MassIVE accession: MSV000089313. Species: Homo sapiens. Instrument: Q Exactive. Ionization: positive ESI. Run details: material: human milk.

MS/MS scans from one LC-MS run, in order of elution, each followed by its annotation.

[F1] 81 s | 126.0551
> (56.965,2)
> (58.066,2)
> (80.050,9) = C5H6N+ (loss of CH2O2)
> (81.034,8) = C5H5O+ (loss of CH3NO)
> (84.960,33)
> (98.060,2)
> (102.970,5)
> (107.060,2)
> (108.044,62) = C6H6NO+ (loss of H2O)
> (109.028,10) = C6H5O2+ (loss of NH3)
> (109.048,4)
> (126.055,100) = C6H8NO2+ precursor
Interpretation: Ion C6H8NO2+, likely [M+H]+ of C6H7NO2; structure open. Class: Phenols.
Structure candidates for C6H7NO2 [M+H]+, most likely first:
  4-aminobenzene-1,3-diol, Nc1ccc(O)cc1O, p=6%
  4-Aminocatechol, Nc1ccc(O)c(O)c1, p=6%
  3-aminobenzene-1,2-diol, Nc1cccc(O)c1O, p=6%
  2-aminobenzene-1,3-diol, Nc1c(O)cccc1O, p=5%
  aminohydroquinone, Nc1cc(O)ccc1O, p=4%
  not listed, p=73%

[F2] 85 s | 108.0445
> (53.039,18) = C4H5+ (loss of C2HNO)
> (55.018,3) = C3H3O+ (loss of C3H3N)
> (55.055,2)
> (67.055,12)
> (68.014,3) = C3H2NO+ (loss of C3H4)
> (68.050,4)
> (68.983,1)
> (78.917,1)
> (79.055,4)
> (80.050,60) = C5H6N+ (loss of CO)
> (81.034,24) = C5H5O+ (loss of HCN)
> (81.070,10)
> (82.037,2)
> (82.065,11)
> (86.993,2)
> (87.004,3)
> (91.055,2)
> (91.891,2)
> (96.044,10)
> (100.024,4)
> (105.003,6)
> (108.045,100) = C6H6NO+ precursor
Interpretation: The ion is C6H6NO+.
Structure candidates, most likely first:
  3-amino-4-hydroxycyclohexa-2,5-dien-1-one, NC1=CC(=O)C=CC1O as [M+H-H2O]+, p=9%
  Pyridine-3-carbaldehyde, O=Cc1cccnc1 as [M+H]+, p=5%
  not listed, p=86%

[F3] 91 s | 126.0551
> (56.965,2)
> (80.050,10) = C5H6N+ (loss of CH2O2)
> (81.034,8) = C5H5O+ (loss of CH3NO)
> (84.960,31)
> (98.060,2)
> (102.970,4)
> (107.060,2)
> (108.044,58) = C6H6NO+ (loss of H2O)
> (109.028,9) = C6H5O2+ (loss of NH3)
> (109.048,4)
> (126.055,100) = C6H8NO2+ precursor
Interpretation: Ion C6H8NO2+, likely [M+H]+ of C6H7NO2; structure open. Class: Phenols.
Structure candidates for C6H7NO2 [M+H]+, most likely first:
  4-aminobenzene-1,3-diol, Nc1ccc(O)cc1O, p=11%
  4-Aminocatechol, Nc1ccc(O)c(O)c1, p=11%
  3-aminobenzene-1,2-diol, Nc1cccc(O)c1O, p=7%
  2-aminobenzene-1,3-diol, Nc1c(O)cccc1O, p=5%
  aminohydroquinone, Nc1cc(O)ccc1O, p=4%
  not listed, p=62%

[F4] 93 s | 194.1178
> (55.903,4)
> (55.964,3)
> (58.066,12) = C3H8N+
> (59.050,5) = C3H7O+
> (73.029,7) = C3H5O2+
> (80.049,5) = C5H6N+
> (81.034,4) = C5H5O+
> (89.060,10)
> (98.060,10) = C5H8NO+ (loss of C6H8O)
> (106.065,5) = C7H8N+ (loss of C4H8O2)
> (120.081,5) = C8H10N+ (loss of C3H6O2)
> (121.065,4) = C8H9O+ (loss of C3H7NO)
> (134.060,6) = C8H8NO+ (loss of C3H8O)
> (135.044,54) = C8H7O2+ (loss of C3H9N)
> (138.066,15)
> (148.076,12) = C9H10NO+ (loss of C2H6O)
> (149.060,6) = C9H9O2+ (loss of C2H7N)
> (149.071,5)
> (149.096,5) = C10H13O+ (loss of CH3NO)
> (150.092,7) = C9H12NO+ (loss of C2H4O)
> (166.086,5) = C9H12NO2+ (loss of C2H4)
> (174.122,4)
> (176.071,10)
> (194.118,100) = C11H16NO2+ precursor
Interpretation: The ion is C11H16NO2+.
Structure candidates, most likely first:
  (3-carboxyphenyl)methyl-trimethylazanium, C[N+](C)(C)Cc1cccc(C(=O)O)c1 as [M]+, p=21%
  (4-carboxyphenyl)methyl-trimethylazanium, C[N+](C)(C)Cc1ccc(C(=O)O)cc1 as [M]+, p=15%
  1,3-Benzodioxolylbutanamine, CCC(N)Cc1ccc2c(c1)OCO2 as [M+H]+, p=8%
  C[N+](C)(C)Cc1ccc2c(c1)OCO2 as [M]+ (in silico), p=3%
  not listed, p=53%

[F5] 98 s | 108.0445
> (53.039,16) = C4H5+ (loss of C2HNO)
> (55.018,3) = C3H3O+ (loss of C3H3N)
> (67.055,6)
> (68.013,4) = C3H2NO+ (loss of C3H4)
> (68.050,3)
> (79.054,2)
> (80.050,64) = C5H6N+ (loss of CO)
> (81.034,27) = C5H5O+ (loss of HCN)
> (81.053,4)
> (81.070,2)
> (82.037,1)
> (82.065,9)
> (86.007,2)
> (86.993,2)
> (87.004,2)
> (91.054,1)
> (91.892,1)
> (96.044,9)
> (100.024,3)
> (105.003,4)
> (108.045,100) = C6H6NO+ precursor
Interpretation: The ion is C6H6NO+.
Structure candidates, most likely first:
  3-amino-4-hydroxycyclohexa-2,5-dien-1-one, NC1=CC(=O)C=CC1O as [M+H-H2O]+, p=18%
  Pyridine-3-carbaldehyde, O=Cc1cccnc1 as [M+H]+, p=5%
  not listed, p=77%

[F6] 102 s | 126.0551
> (56.965,2)
> (80.050,10) = C5H6N+ (loss of CH2O2)
> (81.034,6) = C5H5O+ (loss of CH3NO)
> (84.960,30)
> (98.060,1)
> (102.970,4)
> (107.060,2)
> (108.044,55) = C6H6NO+ (loss of H2O)
> (109.028,9) = C6H5O2+ (loss of NH3)
> (109.048,4)
> (120.981,1)
> (126.055,100) = C6H8NO2+ precursor
Interpretation: Ion C6H8NO2+, likely [M+H]+ of C6H7NO2; structure open. Class: Phenols.
Structure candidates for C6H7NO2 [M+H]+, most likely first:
  4-aminobenzene-1,3-diol, Nc1ccc(O)cc1O, p=11%
  4-Aminocatechol, Nc1ccc(O)c(O)c1, p=11%
  3-aminobenzene-1,2-diol, Nc1cccc(O)c1O, p=7%
  2-aminobenzene-1,3-diol, Nc1c(O)cccc1O, p=5%
  aminohydroquinone, Nc1cc(O)ccc1O, p=4%
  not listed, p=62%

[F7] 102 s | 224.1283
> (50.925,5)
> (58.066,10) = C3H8N+
> (60.081,12) = C3H10N+
> (71.050,7) = C4H7O+
> (79.055,13) = C6H7+
> (81.034,13) = C5H5O+
> (90.977,5)
> (93.070,42) = C7H9+
> (93.945,5)
> (119.049,6) = C8H7O+
> (121.065,16) = C8H9O+
> (124.023,6)
> (137.964,14)
> (149.023,25)
> (155.975,21)
> (162.055,10) = C9H8NO2+ (loss of C3H10O)
> (165.055,40) = C9H9O3+ (loss of C3H9N)
> (177.956,15)
> (200.972,11)
> (224.128,100) = C12H18NO3+ precursor
Interpretation: The ion is C12H18NO3+.

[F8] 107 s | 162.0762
> (55.055,10) = C4H7+
> (60.045,24) = C2H6NO+
> (61.029,32) = C2H5O2+
> (69.034,33) = C4H5O+ (loss of C2H7NO3)
> (71.049,12) = C4H7O+ (loss of C2H5NO3)
> (72.045,12) = C3H6NO+ (loss of C3H6O3)
> (73.029,29) = C3H5O2+ (loss of C3H7NO2)
> (74.060,33) = C3H8NO+ (loss of C3H4O3)
> (84.960,27)
> (85.029,66) = C4H5O2+ (loss of C2H7NO2)
> (86.024,13) = C3H4NO2+ (loss of C3H8O2)
> (86.032,8)
> (88.076,12) = C4H10NO+ (loss of C2H2O3)
> (89.060,8) = C4H9O2+ (loss of C2H3NO2)
> (91.039,11) = C3H7O3+ (loss of C3H5NO)
> (96.045,12) = C5H6NO+ (loss of CH6O3)
> (97.028,14) = C5H5O2+ (loss of CH7NO2)
> (98.060,12) = C5H8NO+ (loss of CH2O2 + H2O)
> (99.044,24) = C5H7O2+ (loss of CH5NO2)
> (101.060,11) = C5H9O2+ (loss of CH3NO2)
> (103.039,8) = C4H7O3+ (loss of C2H5NO)
> (116.071,100) = C5H10NO2+ (loss of CH2O2)
> (117.055,42) = C5H9O3+ (loss of CH3NO)
> (126.055,11) = C6H8NO2+ (loss of 2 H2O)
> (127.076,15)
> (134.081,68) = C5H12NO3+ (loss of CO)
> (144.066,57) = C6H10NO3+ (loss of H2O)
> (162.076,33) = C6H12NO4+ precursor
Interpretation: The ion is C6H12NO4+.

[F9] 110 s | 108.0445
> (53.039,20) = C4H5+ (loss of C2HNO)
> (55.018,2)
> (67.042,2)
> (67.055,5)
> (68.013,5) = C3H2NO+ (loss of C3H4)
> (68.050,3)
> (79.054,2)
> (80.050,63) = C5H6N+ (loss of CO)
> (81.034,22) = C5H5O+ (loss of HCN)
> (81.053,4)
> (82.014,1)
> (82.065,12)
> (86.007,2)
> (86.993,3)
> (87.004,4)
> (96.044,9)
> (100.024,5)
> (105.003,4)
> (108.044,100) = C6H6NO+ precursor
Interpretation: The ion is C6H6NO+.
Structure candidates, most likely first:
  3-amino-4-hydroxycyclohexa-2,5-dien-1-one, NC1=CC(=O)C=CC1O as [M+H-H2O]+, p=9%
  Pyridine-3-carbaldehyde, O=Cc1cccnc1 as [M+H]+, p=5%
  not listed, p=86%

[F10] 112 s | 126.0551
> (56.965,2)
> (80.050,8) = C5H6N+ (loss of CH2O2)
> (81.034,6) = C5H5O+ (loss of CH3NO)
> (84.960,33)
> (98.060,1)
> (102.970,5)
> (107.060,3)
> (108.044,53) = C6H6NO+ (loss of H2O)
> (109.029,8) = C6H5O2+ (loss of NH3)
> (109.048,4)
> (120.981,1)
> (126.055,100) = C6H8NO2+ precursor
Interpretation: Ion C6H8NO2+, likely [M+H]+ of C6H7NO2; structure open. Class: Phenols.
Structure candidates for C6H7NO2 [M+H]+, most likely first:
  4-aminobenzene-1,3-diol, Nc1ccc(O)cc1O, p=11%
  4-Aminocatechol, Nc1ccc(O)c(O)c1, p=11%
  3-aminobenzene-1,2-diol, Nc1cccc(O)c1O, p=7%
  2-aminobenzene-1,3-diol, Nc1c(O)cccc1O, p=5%
  aminohydroquinone, Nc1cc(O)ccc1O, p=4%
  not listed, p=62%

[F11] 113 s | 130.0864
> (55.055,12) = C4H7+ (loss of C2H5NO2)
> (56.050,12) = C3H6N+ (loss of C3H6O2)
> (57.034,15) = C3H5O+ (loss of C3H7NO)
> (67.055,26) = C5H7+ (loss of CH5NO2)
> (71.049,14) = C4H7O+ (loss of C2H5NO)
> (71.930,12)
> (72.937,12)
> (83.049,36) = C5H7O+ (loss of CH5NO)
> (84.045,46) = C4H6NO+ (loss of C2H6O)
> (84.081,70) = C5H10N+ (loss of CH2O2)
> (84.960,11)
> (85.028,12) = C4H5O2+ (loss of C2H7N)
> (85.065,15) = C5H9O+ (loss of CH3NO)
> (87.004,19)
> (88.076,14) = C4H10NO+ (loss of C2H2O)
> (88.112,14)
> (88.953,64)
> (89.940,13)
> (95.049,17) = C6H7O+ (loss of H2O + NH3)
> (97.008,33)
> (101.060,12) = C5H9O2+ (loss of CH3N)
> (102.091,22) = C5H12NO+ (loss of CO)
> (107.951,25)
> (112.076,36) = C6H10NO+ (loss of H2O)
> (113.060,12) = C6H9O2+ (loss of NH3)
> (113.964,17)
> (125.961,15)
> (130.086,100) = C6H12NO2+ precursor
Interpretation: The ion is C6H12NO2+.
Structure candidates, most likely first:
  Nipecotic acid, O=C(O)C1CCCNC1 as [M+H]+, p=21%
  Afegostat, OCC1CNCC(O)C1O as [M+H-H2O]+, p=11%
  3-ethyl-4-hydroxypyrrolidin-2-one, CCC1C(=O)NCC1O as [M+H]+, p=4%
  not listed, p=64%

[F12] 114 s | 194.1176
> (58.066,13) = C3H8N+
> (79.095,3)
> (80.050,5) = C5H6N+
> (81.034,5) = C5H5O+
> (89.060,17)
> (98.060,6) = C5H8NO+ (loss of C6H8O)
> (107.060,4)
> (110.060,4) = C6H8NO+ (loss of C5H8O)
> (111.044,4) = C6H7O2+ (loss of C5H9N)
> (117.025,3)
> (125.964,4)
> (126.055,5) = C6H8NO2+ (loss of C5H8)
> (128.909,3)
> (133.897,4)
> (134.060,5) = C8H8NO+ (loss of C3H8O)
> (135.044,44) = C8H7O2+ (loss of C3H9N)
> (136.047,7)
> (138.066,5)
> (148.076,9) = C9H10NO+ (loss of C2H6O)
> (149.060,4) = C9H9O2+ (loss of C2H7N)
> (149.071,8)
> (149.096,4) = C10H13O+ (loss of CH3NO)
> (170.973,4)
> (176.071,8)
> (177.092,4) = C11H13O2+ (loss of NH3)
> (177.102,5)
> (178.086,7) = C10H12NO2+ (loss of CH4)
> (194.118,100) = C11H16NO2+ precursor
Interpretation: The ion is C11H16NO2+.
Structure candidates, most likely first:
  (3-carboxyphenyl)methyl-trimethylazanium, C[N+](C)(C)Cc1cccc(C(=O)O)c1 as [M]+, p=21%
  (4-carboxyphenyl)methyl-trimethylazanium, C[N+](C)(C)Cc1ccc(C(=O)O)cc1 as [M]+, p=15%
  1,3-Benzodioxolylbutanamine, CCC(N)Cc1ccc2c(c1)OCO2 as [M+H]+, p=8%
  C[N+](C)(C)Cc1ccc2c(c1)OCO2 as [M]+ (in silico), p=3%
  not listed, p=53%

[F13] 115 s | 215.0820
> (67.055,7) = C5H7+
> (69.070,5)
> (73.987,5)
> (80.050,60) = C5H6N+
> (80.948,23)
> (81.034,100) = C5H5O+
> (83.049,6) = C5H7O+
> (83.086,5)
> (84.960,13)
> (85.065,5)
> (89.060,6)
> (94.065,11) = C6H8N+
> (95.086,15)
> (109.101,7)
> (111.044,12) = C6H7O2+
> (121.101,5)
> (147.134,5)
> (153.091,5)
> (155.070,14)
> (173.081,11)
> (176.939,7)
> (188.071,15) = C11H10NO2+ (loss of HCN)
> (189.102,13)
> (192.977,7)
> (197.071,5) = C12H9N2O+ (loss of H2O)
> (199.087,6)
> (199.096,11)
> (215.082,57) = C12H11N2O2+ precursor
Interpretation: The ion is C12H11N2O2+.

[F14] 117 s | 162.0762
> (55.055,10) = C4H7+
> (56.050,8) = C3H6N+
> (57.034,8) = C3H5O+
> (60.045,22) = C2H6NO+
> (61.029,24) = C2H5O2+
> (69.034,31) = C4H5O+ (loss of C2H7NO3)
> (70.065,14) = C4H8N+ (loss of C2H4O4)
> (71.050,11) = C4H7O+ (loss of C2H5NO3)
> (72.045,16) = C3H6NO+ (loss of C3H6O3)
> (73.029,29) = C3H5O2+ (loss of C3H7NO2)
> (74.060,35) = C3H8NO+ (loss of C3H4O3)
> (84.960,18)
> (85.029,53) = C4H5O2+ (loss of C2H7NO2)
> (86.024,10) = C3H4NO2+ (loss of C3H8O2)
> (88.076,10) = C4H10NO+ (loss of C2H2O3)
> (91.039,11) = C3H7O3+ (loss of C3H5NO)
> (96.044,16) = C5H6NO+ (loss of CH6O3)
> (97.029,15) = C5H5O2+ (loss of CH7NO2)
> (98.060,9) = C5H8NO+ (loss of CH2O2 + H2O)
> (99.044,23) = C5H7O2+ (loss of CH5NO2)
> (116.071,100) = C5H10NO2+ (loss of CH2O2)
> (117.055,45) = C5H9O3+ (loss of CH3NO)
> (126.055,7) = C6H8NO2+ (loss of 2 H2O)
> (127.039,9) = C6H7O3+ (loss of H2O + NH3)
> (134.081,66) = C5H12NO3+ (loss of CO)
> (144.066,46) = C6H10NO3+ (loss of H2O)
> (145.076,8)
> (162.076,39) = C6H12NO4+ precursor
Interpretation: The ion is C6H12NO4+.

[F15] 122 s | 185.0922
> (55.935,15)
> (72.081,12) = C4H10N+
> (81.070,18) = C6H9+
> (84.044,14) = C4H6NO+
> (84.960,63)
> (86.097,16) = C5H12N+ (loss of C3HNO3)
> (93.070,16) = C7H9+ (loss of CH4N2O3)
> (95.060,14) = C5H7N2+ (loss of C3H6O3)
> (95.086,18) = C7H11+ (loss of CH2N2O3)
> (98.097,18) = C6H12N+ (loss of C2HNO3)
> (105.935,20)
> (107.060,38) = C6H7N2+ (loss of C2H6O3)
> (107.086,20)
> (114.956,48)
> (115.964,24)
> (116.972,30)
> (117.980,35)
> (121.076,45) = C7H9N2+ (loss of CH2O2 + H2O)
> (121.101,12)
> (126.055,57) = C6H8NO2+ (loss of C2H5NO)
> (132.967,12)
> (137.071,22) = C7H9N2O+ (loss of CH4O2)
> (149.071,100) = C8H9N2O+ (loss of 2 H2O)
> (150.074,13)
> (161.970,12)
> (163.940,26)
> (167.082,68) = C8H11N2O2+ (loss of H2O)
> (185.092,60) = C8H13N2O3+ precursor
Interpretation: The ion is C8H13N2O3+.
Structure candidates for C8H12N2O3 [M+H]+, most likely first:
  4-pyrazin-2-ylbutane-1,2,3-triol, OCC(O)C(O)Cc1cnccn1, p=22%
  3-[3-(hydroxymethyl)pyrazin-2-yl]propane-1,2-diol, OCc1nccnc1CC(O)CO, p=6%
  not listed, p=72%

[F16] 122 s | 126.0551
> (56.965,2)
> (80.050,9) = C5H6N+ (loss of CH2O2)
> (81.034,7) = C5H5O+ (loss of CH3NO)
> (84.960,36)
> (98.060,2)
> (102.970,5)
> (107.060,2)
> (108.044,54) = C6H6NO+ (loss of H2O)
> (109.028,7) = C6H5O2+ (loss of NH3)
> (109.048,4)
> (126.055,100) = C6H8NO2+ precursor
Interpretation: Ion C6H8NO2+, likely [M+H]+ of C6H7NO2; structure open. Class: Phenols.
Structure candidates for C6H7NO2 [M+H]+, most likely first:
  4-aminobenzene-1,3-diol, Nc1ccc(O)cc1O, p=6%
  4-Aminocatechol, Nc1ccc(O)c(O)c1, p=6%
  3-aminobenzene-1,2-diol, Nc1cccc(O)c1O, p=6%
  2-aminobenzene-1,3-diol, Nc1c(O)cccc1O, p=5%
  aminohydroquinone, Nc1cc(O)ccc1O, p=4%
  not listed, p=73%

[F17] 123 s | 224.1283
> (58.066,12) = C3H8N+
> (60.081,4) = C3H10N+
> (75.985,4)
> (79.054,13) = C6H7+
> (81.034,4) = C5H5O+
> (81.070,3) = C6H9+
> (93.070,34) = C7H9+
> (106.866,4)
> (107.086,4) = C8H11+
> (108.045,4) = C6H6NO+
> (110.060,4) = C6H8NO+
> (113.964,8)
> (114.948,3)
> (119.085,6) = C9H11+
> (121.065,8) = C8H9O+
> (137.964,7)
> (149.024,16)
> (152.047,5) = C8H8O3+•
> (155.975,9)
> (165.055,31) = C9H9O3+ (loss of C3H9N)
> (166.058,5)
> (177.054,4)
> (177.957,7)
> (178.087,5) = C10H12NO2+ (loss of C2H6O)
> (187.047,4)
> (200.973,7)
> (216.085,4)
> (224.128,100) = C12H18NO3+ precursor
Interpretation: The ion is C12H18NO3+.

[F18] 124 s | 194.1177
> (58.066,16) = C3H8N+
> (59.050,7) = C3H7O+
> (80.050,3) = C5H6N+
> (81.034,3) = C5H5O+
> (83.049,3) = C5H7O+
> (89.060,15)
> (94.065,3) = C6H8N+
> (98.060,5) = C5H8NO+ (loss of C6H8O)
> (107.049,4) = C7H7O+ (loss of C4H9NO)
> (116.012,3)
> (126.972,4)
> (131.951,6)
> (135.044,47) = C8H7O2+ (loss of C3H9N)
> (136.048,4)
> (138.067,4)
> (139.868,3)
> (139.962,4)
> (148.076,4) = C9H10NO+ (loss of C2H6O)
> (149.096,4) = C10H13O+ (loss of CH3NO)
> (149.962,7)
> (150.092,5) = C9H12NO+ (loss of C2H4O)
> (154.968,4)
> (166.086,4) = C9H12NO2+ (loss of C2H4)
> (170.973,7)
> (176.070,10)
> (177.066,5)
> (178.086,7) = C10H12NO2+ (loss of CH4)
> (194.118,100) = C11H16NO2+ precursor
Interpretation: The ion is C11H16NO2+.
Structure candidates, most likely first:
  (3-carboxyphenyl)methyl-trimethylazanium, C[N+](C)(C)Cc1cccc(C(=O)O)c1 as [M]+, p=21%
  (4-carboxyphenyl)methyl-trimethylazanium, C[N+](C)(C)Cc1ccc(C(=O)O)cc1 as [M]+, p=15%
  1,3-Benzodioxolylbutanamine, CCC(N)Cc1ccc2c(c1)OCO2 as [M+H]+, p=8%
  C[N+](C)(C)Cc1ccc2c(c1)OCO2 as [M]+ (in silico), p=3%
  not listed, p=53%

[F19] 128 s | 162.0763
> (55.055,8) = C4H7+
> (57.070,12) = C4H9+
> (58.029,6) = C2H4NO+
> (60.045,20) = C2H6NO+
> (61.029,24) = C2H5O2+
> (69.034,18) = C4H5O+ (loss of C2H7NO3)
> (70.065,7) = C4H8N+ (loss of C2H4O4)
> (71.050,9) = C4H7O+ (loss of C2H5NO3)
> (72.045,15) = C3H6NO+ (loss of C3H6O3)
> (73.029,36) = C3H5O2+ (loss of C3H7NO2)
> (74.060,25) = C3H8NO+ (loss of C3H4O3)
> (83.049,7) = C5H7O+ (loss of CH5NO3)
> (84.960,18)
> (85.029,52) = C4H5O2+ (loss of C2H7NO2)
> (89.060,19) = C4H9O2+ (loss of C2H3NO2)
> (96.044,9) = C5H6NO+ (loss of CH6O3)
> (97.029,10) = C5H5O2+ (loss of CH7NO2)
> (98.060,10) = C5H8NO+ (loss of CH2O2 + H2O)
> (99.044,23) = C5H7O2+ (loss of CH5NO2)
> (116.071,100) = C5H10NO2+ (loss of CH2O2)
> (117.055,30) = C5H9O3+ (loss of CH3NO)
> (126.055,17) = C6H8NO2+ (loss of 2 H2O)
> (129.055,7)
> (134.081,47) = C5H12NO3+ (loss of CO)
> (139.030,6)
> (144.066,46) = C6H10NO3+ (loss of H2O)
> (145.076,8)
> (162.076,30) = C6H12NO4+ precursor
Interpretation: The ion is C6H12NO4+.

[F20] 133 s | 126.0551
> (56.965,2)
> (80.050,8) = C5H6N+ (loss of CH2O2)
> (81.034,6) = C5H5O+ (loss of CH3NO)
> (84.960,34)
> (98.060,1)
> (102.970,4)
> (107.060,3)
> (108.044,50) = C6H6NO+ (loss of H2O)
> (109.029,5) = C6H5O2+ (loss of NH3)
> (109.048,3)
> (120.981,1)
> (126.055,100) = C6H8NO2+ precursor
Interpretation: Ion C6H8NO2+, likely [M+H]+ of C6H7NO2; structure open. Class: Phenols.
Structure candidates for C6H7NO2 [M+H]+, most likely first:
  4-aminobenzene-1,3-diol, Nc1ccc(O)cc1O, p=11%
  4-Aminocatechol, Nc1ccc(O)c(O)c1, p=11%
  3-aminobenzene-1,2-diol, Nc1cccc(O)c1O, p=7%
  2-aminobenzene-1,3-diol, Nc1c(O)cccc1O, p=5%
  aminohydroquinone, Nc1cc(O)ccc1O, p=4%
  not listed, p=62%
